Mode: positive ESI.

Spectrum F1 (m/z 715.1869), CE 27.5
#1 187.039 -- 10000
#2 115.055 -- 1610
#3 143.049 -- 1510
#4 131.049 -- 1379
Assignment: Unassigned.

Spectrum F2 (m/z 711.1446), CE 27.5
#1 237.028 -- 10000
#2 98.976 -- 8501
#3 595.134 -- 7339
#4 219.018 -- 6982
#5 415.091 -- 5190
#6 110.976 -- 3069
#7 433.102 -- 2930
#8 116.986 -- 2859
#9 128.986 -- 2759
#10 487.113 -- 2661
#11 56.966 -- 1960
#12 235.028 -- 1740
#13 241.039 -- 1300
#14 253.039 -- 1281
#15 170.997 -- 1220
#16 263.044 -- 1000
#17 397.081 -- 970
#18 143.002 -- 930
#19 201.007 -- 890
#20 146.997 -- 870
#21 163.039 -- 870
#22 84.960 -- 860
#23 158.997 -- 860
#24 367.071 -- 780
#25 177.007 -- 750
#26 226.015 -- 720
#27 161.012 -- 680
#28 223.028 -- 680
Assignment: Unassigned.

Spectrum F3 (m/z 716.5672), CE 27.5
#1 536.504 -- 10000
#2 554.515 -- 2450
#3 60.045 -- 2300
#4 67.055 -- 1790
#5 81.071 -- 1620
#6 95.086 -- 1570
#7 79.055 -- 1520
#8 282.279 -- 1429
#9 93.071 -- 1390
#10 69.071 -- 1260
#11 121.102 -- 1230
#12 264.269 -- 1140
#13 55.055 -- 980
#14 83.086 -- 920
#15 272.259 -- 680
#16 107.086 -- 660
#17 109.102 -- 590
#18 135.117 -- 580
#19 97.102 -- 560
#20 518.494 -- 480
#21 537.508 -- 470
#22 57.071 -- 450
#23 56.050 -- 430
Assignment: Ion formula C40H78NO9+; adduct and structure open. Class: Sphingolipids. Confidence 0.99.
Peaks: 55.055 C4H7+; 56.050 C3H6N+; 57.071 C4H9+; 60.045 C2H6NO+; 67.055 C5H7+; 69.071 C5H9+; 79.055 C6H7+; 81.071 C6H9+; 83.086 C6H11+; 93.071 C7H9+; 95.086 C7H11+; 97.102 C7H13+; 107.086 C8H11+; 109.102 C8H13+; 121.102 C9H13+; 135.117 C10H15+; 264.269 C18H34N+; 272.259 C16H34NO2+; 282.279 C18H36NO+; 518.494 C34H64NO2+ (loss of C6H14O7); 536.504 C34H66NO3+ (loss of C6H12O6); 554.515 C34H68NO4+ (loss of C6H10O5)

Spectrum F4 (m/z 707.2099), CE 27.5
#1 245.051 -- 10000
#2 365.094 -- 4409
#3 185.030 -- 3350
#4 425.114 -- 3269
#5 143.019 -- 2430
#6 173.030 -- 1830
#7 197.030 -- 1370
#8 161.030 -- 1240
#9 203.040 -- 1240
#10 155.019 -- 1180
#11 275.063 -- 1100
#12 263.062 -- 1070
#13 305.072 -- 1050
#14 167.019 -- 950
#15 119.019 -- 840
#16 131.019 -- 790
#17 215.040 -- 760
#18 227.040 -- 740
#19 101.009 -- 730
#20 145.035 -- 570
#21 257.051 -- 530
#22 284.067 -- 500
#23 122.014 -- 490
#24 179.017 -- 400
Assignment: Not annotated.

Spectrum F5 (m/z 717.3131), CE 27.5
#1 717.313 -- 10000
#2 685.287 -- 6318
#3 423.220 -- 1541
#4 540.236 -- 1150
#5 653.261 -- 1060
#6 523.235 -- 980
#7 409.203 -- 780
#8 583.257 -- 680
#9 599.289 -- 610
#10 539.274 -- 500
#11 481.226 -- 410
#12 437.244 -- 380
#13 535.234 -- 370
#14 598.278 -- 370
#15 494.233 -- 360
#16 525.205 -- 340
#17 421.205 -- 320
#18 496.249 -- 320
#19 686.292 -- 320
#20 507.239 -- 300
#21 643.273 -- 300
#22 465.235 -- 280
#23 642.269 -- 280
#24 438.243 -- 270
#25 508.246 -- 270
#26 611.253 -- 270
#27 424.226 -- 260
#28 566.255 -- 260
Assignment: Not annotated.

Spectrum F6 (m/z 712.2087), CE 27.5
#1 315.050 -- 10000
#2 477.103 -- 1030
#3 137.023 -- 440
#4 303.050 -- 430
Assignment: Formula only (level 4): ion C31H38NO18+; adduct uncertain.
Peaks: 137.023 C7H5O3+; 303.050 C15H11O7+; 315.050 C16H11O7+; 477.103 C22H21O12+

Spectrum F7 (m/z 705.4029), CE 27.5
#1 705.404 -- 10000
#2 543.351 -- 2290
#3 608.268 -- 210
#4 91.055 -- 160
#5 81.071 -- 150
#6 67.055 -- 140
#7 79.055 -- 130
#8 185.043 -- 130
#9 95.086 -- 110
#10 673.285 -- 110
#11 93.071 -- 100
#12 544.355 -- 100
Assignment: Ion C33H62NaO14+, likely [M+Na]+ of C33H62O14; structure open. Class: Glycerolipids. Confidence 0.93.
Peaks: 67.055 C5H7+; 79.055 C6H7+; 81.071 C6H9+; 91.055 C7H7+; 93.071 C7H9+; 95.086 C7H11+; 185.043 C6H10NaO5+; 543.351 C27H52NaO9+ (loss of C6H10O5); 705.404 C33H62NaO14+ precursor

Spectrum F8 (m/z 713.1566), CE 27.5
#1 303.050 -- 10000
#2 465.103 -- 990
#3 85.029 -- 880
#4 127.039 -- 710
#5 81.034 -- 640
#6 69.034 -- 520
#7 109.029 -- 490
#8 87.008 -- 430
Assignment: Ion C30H33O20+, likely [M+H]+ of C30H32O20; structure open. Class: Flavonoids. Confidence 0.98.
Peaks: 69.034 C4H5O+; 81.034 C5H5O+; 85.029 C4H5O2+; 87.008 C3H3O3+; 109.029 C6H5O2+; 127.039 C6H7O3+; 303.050 C15H11O7+; 465.103 C21H21O12+
Candidates for C30H32O20 [M+H]+, with the chance of each: O=C(O)CC(=O)OCC1OC(Oc2c(-c3ccc(OC4OC(CO)C(O)C(O)C4O)c(O)c3)oc3cc(O)cc(O)c3c2=O)C(O)C(O)C1O (0.13); O=C(O)CC(=O)OCC1OC(OCC2OC(Oc3c(-c4ccc(O)c(O)c4)oc4cc(O)cc(O)c4c3=O)C(O)C(O)C2O)C(O)C(O)C1O (in silico) (0.11); O=C(O)CC(=O)OCC1OC(Oc2c(-c3ccc(O)c(OC4OC(CO)C(O)C(O)C4O)c3)oc3cc(O)cc(O)c3c2=O)C(O)C(O)C1O (in silico) (0.03); other (0.73)

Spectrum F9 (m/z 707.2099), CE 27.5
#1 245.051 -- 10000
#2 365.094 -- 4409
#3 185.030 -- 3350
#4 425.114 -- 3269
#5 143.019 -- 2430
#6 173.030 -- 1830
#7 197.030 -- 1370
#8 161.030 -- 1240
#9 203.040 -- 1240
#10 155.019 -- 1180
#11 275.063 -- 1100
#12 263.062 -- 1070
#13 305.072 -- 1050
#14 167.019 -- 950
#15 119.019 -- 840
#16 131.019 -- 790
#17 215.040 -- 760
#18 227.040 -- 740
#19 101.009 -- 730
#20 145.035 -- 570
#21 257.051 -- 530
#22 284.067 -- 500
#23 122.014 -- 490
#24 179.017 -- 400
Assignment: No confident match or formula.

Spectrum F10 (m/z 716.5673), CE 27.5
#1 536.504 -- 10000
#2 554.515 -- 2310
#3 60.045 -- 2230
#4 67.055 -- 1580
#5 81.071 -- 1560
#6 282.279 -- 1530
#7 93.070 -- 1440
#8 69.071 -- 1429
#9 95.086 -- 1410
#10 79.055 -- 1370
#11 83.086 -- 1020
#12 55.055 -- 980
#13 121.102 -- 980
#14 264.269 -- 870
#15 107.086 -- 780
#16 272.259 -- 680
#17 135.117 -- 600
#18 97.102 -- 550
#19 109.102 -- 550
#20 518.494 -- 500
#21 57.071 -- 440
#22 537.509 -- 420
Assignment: Ion formula C40H78NO9+; adduct and structure open. Class: Sphingolipids. Confidence 0.99.
Peaks: 55.055 C4H7+; 57.071 C4H9+; 60.045 C2H6NO+; 67.055 C5H7+; 69.071 C5H9+; 79.055 C6H7+; 81.071 C6H9+; 83.086 C6H11+; 93.070 C7H9+; 95.086 C7H11+; 97.102 C7H13+; 107.086 C8H11+; 109.102 C8H13+; 121.102 C9H13+; 135.117 C10H15+; 264.269 C18H34N+; 272.259 C16H34NO2+; 282.279 C18H36NO+; 518.494 C34H64NO2+ (loss of C6H14O7); 536.504 C34H66NO3+ (loss of C6H12O6); 554.515 C34H68NO4+ (loss of C6H10O5)

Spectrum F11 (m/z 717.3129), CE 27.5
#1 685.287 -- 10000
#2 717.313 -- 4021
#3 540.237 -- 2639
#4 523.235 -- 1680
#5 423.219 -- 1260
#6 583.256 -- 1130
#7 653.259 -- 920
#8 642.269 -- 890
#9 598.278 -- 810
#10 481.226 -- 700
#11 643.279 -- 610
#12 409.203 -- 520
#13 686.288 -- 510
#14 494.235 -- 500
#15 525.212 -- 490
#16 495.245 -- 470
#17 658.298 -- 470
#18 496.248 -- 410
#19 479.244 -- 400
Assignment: No annotation.

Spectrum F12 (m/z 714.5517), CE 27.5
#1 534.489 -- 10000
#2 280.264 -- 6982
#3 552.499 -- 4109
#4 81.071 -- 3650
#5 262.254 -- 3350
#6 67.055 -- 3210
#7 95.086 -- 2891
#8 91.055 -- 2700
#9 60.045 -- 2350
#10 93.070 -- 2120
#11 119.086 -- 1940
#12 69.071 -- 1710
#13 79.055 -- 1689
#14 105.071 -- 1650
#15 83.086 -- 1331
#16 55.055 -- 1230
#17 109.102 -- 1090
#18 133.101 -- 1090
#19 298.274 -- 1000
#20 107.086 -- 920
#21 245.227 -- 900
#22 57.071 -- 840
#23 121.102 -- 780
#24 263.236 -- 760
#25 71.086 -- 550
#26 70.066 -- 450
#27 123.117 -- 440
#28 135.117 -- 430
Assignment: Ion C40H76NO9+, likely [M+H]+ of C40H75NO9; structure open. Confidence 0.92.
Peaks: 55.055 C4H7+; 57.071 C4H9+; 60.045 C2H6NO+; 67.055 C5H7+; 69.071 C5H9+; 70.066 C4H8N+; 71.086 C5H11+; 79.055 C6H7+; 81.071 C6H9+; 83.086 C6H11+; 91.055 C7H7+; 93.070 C7H9+; 95.086 C7H11+; 105.071 C8H9+; 107.086 C8H11+; 109.102 C8H13+; 119.086 C9H11+; 121.102 C9H13+; 123.117 C9H15+; 133.101 C10H13+; 135.117 C10H15+; 245.227 C18H29+; 262.254 C18H32N+; 280.264 C18H34NO+; 298.274 C18H36NO2+; 534.489 C34H64NO3+ (loss of C6H12O6); 552.499 C34H66NO4+ (loss of C6H10O5)

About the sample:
Species named by the depositors: Ficus carica
Acquired on: Q Exactive
Title: Reference metabolome of Ficus carica, several tissues, redundant spectra removed
